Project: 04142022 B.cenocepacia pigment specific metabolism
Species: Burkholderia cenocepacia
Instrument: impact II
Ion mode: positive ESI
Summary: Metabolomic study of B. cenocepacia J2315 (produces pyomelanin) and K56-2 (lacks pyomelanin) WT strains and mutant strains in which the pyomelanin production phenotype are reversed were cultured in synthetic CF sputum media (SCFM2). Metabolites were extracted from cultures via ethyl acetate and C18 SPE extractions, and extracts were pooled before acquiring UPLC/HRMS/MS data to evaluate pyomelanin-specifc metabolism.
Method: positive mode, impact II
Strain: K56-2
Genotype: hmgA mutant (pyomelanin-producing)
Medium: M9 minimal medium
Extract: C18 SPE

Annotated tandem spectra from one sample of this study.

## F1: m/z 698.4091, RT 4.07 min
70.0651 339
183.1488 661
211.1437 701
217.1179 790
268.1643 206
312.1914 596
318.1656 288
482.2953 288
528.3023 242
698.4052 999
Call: Ion C32H56N7O10+, likely [M+H]+ of C32H55N7O10; structure open. Class: Polypeptides. (p = 0.97).
Peak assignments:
  70.0651 C4H8N+
  183.1488 C10H19N2O+
  211.1437 C11H19N2O2+
  217.1179 C9H17N2O4+
  268.1643 C13H22N3O3+
  528.3023 C24H42N5O8+
  698.4052 C32H56N7O10+ precursor

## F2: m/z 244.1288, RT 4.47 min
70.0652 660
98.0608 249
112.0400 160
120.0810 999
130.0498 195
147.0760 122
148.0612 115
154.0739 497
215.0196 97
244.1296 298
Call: Composition C10H18N3O4+; not identified further. May be an in-source fragment. (p = 0.92).
Peak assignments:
  70.0652 C4H8N+
  98.0608 C5H8NO+
  112.0400 C5H6NO2+
  120.0810 C8H10N+
  130.0498 C5H8NO3+
  147.0760 C5H11N2O3+
  148.0612 C5H10NO4+
  154.0739 C7H10N2O2+•
  244.1296 C10H18N3O4+ precursor

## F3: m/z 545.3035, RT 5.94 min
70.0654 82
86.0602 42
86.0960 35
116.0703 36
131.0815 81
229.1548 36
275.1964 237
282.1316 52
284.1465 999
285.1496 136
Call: Ion C24H46N2NaO10+, likely [2M+Na]+ of C12H23NO5; structure open. This ion alone may not settle the call. (p = 0.91).
Peak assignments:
  70.0654 C4H8N+
  86.0602 C4H8NO+
  131.0815 C5H11N2O2+
  275.1964 C13H27N2O4+
  282.1316 C12H21NNaO5+
  284.1465 C12H23NNaO5+

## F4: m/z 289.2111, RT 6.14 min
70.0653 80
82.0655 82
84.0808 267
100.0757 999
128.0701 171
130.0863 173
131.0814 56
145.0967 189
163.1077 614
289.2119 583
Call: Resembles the [M+H]+ spectrum of Lys-C8:0 (CCCCCCCC(=O)NC(CCCCN)C(=O)O, m/z 273.2173); the precursor differs by +O. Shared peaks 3, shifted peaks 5. Formula C14H28N2O4, [M+H]+. The scaffold is a hypothesis.
Peak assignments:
  84.0808 C5H10N+
  100.0757 C5H10NO+
  128.0701 C6H10NO2+
  130.0863 C6H12NO2+
  145.0967 C6H13N2O2+
  163.1077 C6H15N2O3+
  289.2119 C14H29N2O4+ precursor

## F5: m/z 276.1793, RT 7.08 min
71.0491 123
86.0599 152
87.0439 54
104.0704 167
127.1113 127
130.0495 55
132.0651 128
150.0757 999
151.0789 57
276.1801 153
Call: Best ion formula, uncertain: C13H26NO5+. (p = 0.82).
Peak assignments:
  71.0491 C4H7O+
  86.0599 C4H8NO+
  87.0439 C4H7O2+
  104.0704 C4H10NO2+
  127.1113 C8H15O+
  130.0495 C5H8NO3+
  132.0651 C5H10NO3+
  150.0757 C5H12NO4+
  276.1801 C13H26NO5+ precursor

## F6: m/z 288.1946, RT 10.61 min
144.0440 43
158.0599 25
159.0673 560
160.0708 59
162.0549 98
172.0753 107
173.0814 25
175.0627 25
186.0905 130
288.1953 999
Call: Composition C18H26NO2+; not identified further. (p = 1.00).
Peak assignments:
  144.0440 C9H6NO+
  158.0599 C10H8NO+
  159.0673 C10H9NO+•
  162.0549 C9H8NO2+
  172.0753 C11H10NO+
  186.0905 C12H12NO+
  288.1953 C18H26NO2+ precursor
